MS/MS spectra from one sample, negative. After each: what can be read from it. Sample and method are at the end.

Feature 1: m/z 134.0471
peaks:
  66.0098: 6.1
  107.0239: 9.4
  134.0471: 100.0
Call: Composition C5H4N5-; not identified further. Eluted at 256 s. CE 10.

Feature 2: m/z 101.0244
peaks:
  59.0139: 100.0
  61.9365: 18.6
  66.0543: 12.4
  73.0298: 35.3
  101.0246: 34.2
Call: Composition C4H5O3-; not identified further. Eluted at 262 s. CE 40.
Annotated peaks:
59.0139 = C2H3O2- (loss of C2H2O)
73.0298 = C3H5O2- (loss of CO)
101.0246 = precursor

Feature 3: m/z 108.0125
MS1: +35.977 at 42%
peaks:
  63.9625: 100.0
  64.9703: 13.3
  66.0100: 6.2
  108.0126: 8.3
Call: Unassigned. Eluted at 259 s. CE 40.

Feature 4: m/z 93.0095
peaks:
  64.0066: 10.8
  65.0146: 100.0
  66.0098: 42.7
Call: Ion C4HN2O-, likely [M-H]- of C4H2N2O; structure open. Eluted at 266 s. CE 40.
Annotated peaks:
64.0066 = C3N2-•
65.0146 = C3HN2- (loss of CO)
Candidates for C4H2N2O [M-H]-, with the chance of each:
29% 2-(hydroxymethylidene)propanedinitrile, N#CC(C#N)=CO
71% not listed

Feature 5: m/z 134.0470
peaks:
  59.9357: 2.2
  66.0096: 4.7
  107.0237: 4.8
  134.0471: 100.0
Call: Composition C5H4N5-; not identified further. Eluted at 251 s. CE 10.

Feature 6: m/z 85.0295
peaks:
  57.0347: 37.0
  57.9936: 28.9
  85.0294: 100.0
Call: Ion C4H5O2-, likely [M-H]- of C4H6O2; structure open. Eluted at 250 s. CE 10.
Annotated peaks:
57.0347 = C3H5O- (loss of CO)
85.0294 = precursor
Candidates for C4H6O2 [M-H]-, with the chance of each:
36% Methacrylic acid, C=C(C)C(=O)O
15% Crotonic acid, CC=CC(=O)O
10% Cyclopropane carboxylic acid, O=C(O)C1CC1
3% CC(=O)C(C)=O
36% not listed

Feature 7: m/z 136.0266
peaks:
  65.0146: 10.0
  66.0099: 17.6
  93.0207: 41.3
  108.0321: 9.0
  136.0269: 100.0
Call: Ion C4H2N5O-, likely [M-H]- of C4H3N5O; structure open. Eluted at 257 s. CE 40.
Annotated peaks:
65.0146 = C3HN2- (loss of CHN3O)
136.0269 = precursor
Candidates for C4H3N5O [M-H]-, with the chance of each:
5% 5,7-dihydroimidazo[4,5-e][1,2,4]triazin-6-one, O=c1[nH]c2ncnnc2[nH]1
4% 4,7a-dihydrotriazolo[4,5-d]pyrimidin-5-one, O=C1N=CC2N=NN=C2N1
4% 6H-[1,2,4]triazolo[1,5-a][1,3,5]triazin-7-one, O=c1[nH]cnc2ncnn12
87% not listed

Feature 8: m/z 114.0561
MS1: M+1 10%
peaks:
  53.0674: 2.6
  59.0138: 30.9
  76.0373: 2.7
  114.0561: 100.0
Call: Composition C5H8NO2-; not identified further. Eluted at 254 s. CE 40.
Annotated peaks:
59.0138 = C2H3O2- (loss of C3H5N)
114.0561 = precursor

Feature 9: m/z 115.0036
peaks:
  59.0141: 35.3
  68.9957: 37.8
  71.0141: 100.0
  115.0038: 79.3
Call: Composition C4H3O4-; not identified further. Eluted at 248 s. CE 10.
Annotated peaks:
59.0141 = C2H3O2- (loss of C2O2)
71.0141 = C3H3O2- (loss of CO2)
115.0038 = precursor

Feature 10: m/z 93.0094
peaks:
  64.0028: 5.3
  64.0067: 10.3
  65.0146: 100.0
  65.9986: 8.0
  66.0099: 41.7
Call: Ion C4HN2O-, likely [M-H]- of C4H2N2O; structure open. Eluted at 261 s. CE 40.
Annotated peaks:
64.0067 = C3N2-•
65.0146 = C3HN2- (loss of CO)
65.9986 = C3NO- (loss of HCN)
Candidates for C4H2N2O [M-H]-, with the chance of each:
29% 2-(hydroxymethylidene)propanedinitrile, N#CC(C#N)=CO
71% not listed

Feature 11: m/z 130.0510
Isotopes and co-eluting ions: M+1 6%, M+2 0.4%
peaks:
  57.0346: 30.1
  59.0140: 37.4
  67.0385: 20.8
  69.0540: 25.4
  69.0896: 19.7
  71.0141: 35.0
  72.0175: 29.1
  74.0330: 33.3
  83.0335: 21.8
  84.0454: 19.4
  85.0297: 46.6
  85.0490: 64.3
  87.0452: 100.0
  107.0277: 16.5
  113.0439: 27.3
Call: Composition C5H8NO3-; not identified further. Eluted at 242 s. CE 40.
Annotated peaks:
57.0346 = C3H5O- (loss of C2H3NO2)
59.0140 = C2H3O2- (loss of C3H5NO)
71.0141 = C3H3O2- (loss of C2H5NO)
84.0454 = C4H6NO- (loss of CH2O2)
85.0297 = C4H5O2- (loss of CH3NO)
87.0452 = C4H7O2- (loss of HNCO)

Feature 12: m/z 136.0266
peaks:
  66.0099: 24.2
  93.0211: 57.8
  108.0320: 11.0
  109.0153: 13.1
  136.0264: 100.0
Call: Ion C4H2N5O-, likely [M-H]- of C4H3N5O; structure open. Eluted at 252 s. CE 40.

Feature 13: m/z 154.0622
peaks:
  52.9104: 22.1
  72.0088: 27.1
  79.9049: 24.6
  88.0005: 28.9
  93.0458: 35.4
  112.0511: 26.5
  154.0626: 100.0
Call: Composition C6H8N3O2-; not identified further. Class: Carboxylic acids and derivatives. Eluted at 264 s. CE 30.
Annotated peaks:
72.0088 = C2H2NO2- (loss of C4H6N2)
93.0458 = C5H5N2- (loss of CH3NO2)
112.0511 = C4H6N3O- (loss of C2H2O)
154.0626 = precursor

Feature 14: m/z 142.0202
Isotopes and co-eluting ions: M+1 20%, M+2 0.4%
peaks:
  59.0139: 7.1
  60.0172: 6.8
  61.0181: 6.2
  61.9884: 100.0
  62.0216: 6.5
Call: Not annotated. Eluted at 257 s. CE 40.

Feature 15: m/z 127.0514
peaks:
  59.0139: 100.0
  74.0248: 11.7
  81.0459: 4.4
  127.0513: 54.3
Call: Ion C5H7N2O2-, likely [M-H]- of C5H8N2O2; structure open. Eluted at 255 s. CE 40.
Annotated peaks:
59.0139 = C2H3O2- (loss of C3H4N2)
74.0248 = C2H4NO2- (loss of C3H3N)
81.0459 = C4H5N2- (loss of CH2O2)
127.0513 = precursor

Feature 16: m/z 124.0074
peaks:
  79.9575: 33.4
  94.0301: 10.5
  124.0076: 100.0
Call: [M-H]- of C2H7NO3S: Taurine, NCCS(=O)(=O)O. Class: Organic sulfonic acids and derivatives. Eluted at 265 s. CE 30.
Candidates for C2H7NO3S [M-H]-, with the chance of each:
93% Taurine, NCCS(=O)(=O)O
4% dimethylsulfamic acid, CN(C)S(=O)(=O)O
3% not listed

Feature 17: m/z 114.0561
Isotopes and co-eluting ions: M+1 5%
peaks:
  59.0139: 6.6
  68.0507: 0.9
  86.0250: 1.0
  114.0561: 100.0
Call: Composition C5H8NO2-; not identified further. Eluted at 249 s. CE 40.
Annotated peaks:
59.0139 = C2H3O2- (loss of C3H5N)
68.0507 = C4H6N- (loss of CH2O2)
86.0250 = C3H4NO2- (loss of C2H4)
114.0561 = precursor

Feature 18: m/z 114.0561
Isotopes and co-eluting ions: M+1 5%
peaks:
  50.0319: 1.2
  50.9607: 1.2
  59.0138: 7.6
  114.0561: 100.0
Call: Composition C5H8NO2-; not identified further. Eluted at 265 s. CE 40.
Annotated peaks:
59.0138 = C2H3O2- (loss of C3H5N)
114.0561 = precursor

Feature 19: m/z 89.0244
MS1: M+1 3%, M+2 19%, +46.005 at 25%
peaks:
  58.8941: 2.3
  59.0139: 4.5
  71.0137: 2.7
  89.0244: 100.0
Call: Ion C3H5O3-, likely [M-H]- of C3H6O3; structure open. Eluted at 265 s. CE 30.
Annotated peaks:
59.0139 = C2H3O2- (loss of CH2O)
71.0137 = C3H3O2- (loss of H2O)
89.0244 = precursor
Candidates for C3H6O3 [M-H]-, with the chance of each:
28% cyclopropane-1,1,2-triol, OC1CC1(O)O
11% 2-(hydroxymethyl)oxiran-2-ol, OCC1(O)CO1
11% 3-hydroxypropionic acid, O=C(O)CCO
9% Dihydroxyacetone, O=C(CO)CO
41% not listed

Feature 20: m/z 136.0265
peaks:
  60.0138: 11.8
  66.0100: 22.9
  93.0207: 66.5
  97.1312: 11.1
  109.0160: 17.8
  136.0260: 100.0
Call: Ion C4H2N5O-, likely [M-H]- of C4H3N5O; structure open. Eluted at 263 s. CE 40.

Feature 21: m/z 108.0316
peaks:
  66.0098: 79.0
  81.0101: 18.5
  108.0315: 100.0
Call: Composition C3H2N5-; not identified further. May be an in-source fragment. Eluted at 263 s. CE 40.

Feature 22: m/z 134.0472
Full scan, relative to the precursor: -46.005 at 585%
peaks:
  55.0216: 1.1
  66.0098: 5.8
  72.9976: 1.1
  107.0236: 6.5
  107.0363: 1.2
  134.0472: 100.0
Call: Composition C5H4N5-; not identified further. Eluted at 261 s. CE 10.
Annotated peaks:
107.0363 = C4H3N4- (loss of HCN)
134.0472 = precursor

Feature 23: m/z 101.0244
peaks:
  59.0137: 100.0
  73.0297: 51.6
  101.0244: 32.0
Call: Composition C4H5O3-; not identified further. Eluted at 267 s. CE 40.
Annotated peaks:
59.0137 = C2H3O2- (loss of C2H2O)
73.0297 = C3H5O2- (loss of CO)
101.0244 = precursor

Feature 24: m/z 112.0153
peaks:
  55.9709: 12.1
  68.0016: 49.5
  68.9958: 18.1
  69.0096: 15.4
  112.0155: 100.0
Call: Ion C3H2N3O2-, likely [M-H]- of C3H3N3O2; structure open. Eluted at 263 s. CE 40.
Annotated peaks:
68.0016 = C2N2O-•
69.0096 = C2HN2O- (loss of HNCO)
112.0155 = precursor

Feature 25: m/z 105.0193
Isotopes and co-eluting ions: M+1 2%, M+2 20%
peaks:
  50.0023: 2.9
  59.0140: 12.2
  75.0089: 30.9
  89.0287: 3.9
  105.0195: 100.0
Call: Composition C3H5O4-; not identified further. Eluted at 246 s. CE 30.
Annotated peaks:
59.0140 = C2H3O2- (loss of CH2O2)
75.0089 = C2H3O3- (loss of CH2O)
105.0195 = precursor

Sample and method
MS platform: Thermo Orbitrap Exploris 120
Run type: pooled QC
This injection: chromatography: HILIC; Atlantis Premier BEH Z-HILIC Column (2.1 × 100 mm, 1.7 μm); material: Tumor cells
Data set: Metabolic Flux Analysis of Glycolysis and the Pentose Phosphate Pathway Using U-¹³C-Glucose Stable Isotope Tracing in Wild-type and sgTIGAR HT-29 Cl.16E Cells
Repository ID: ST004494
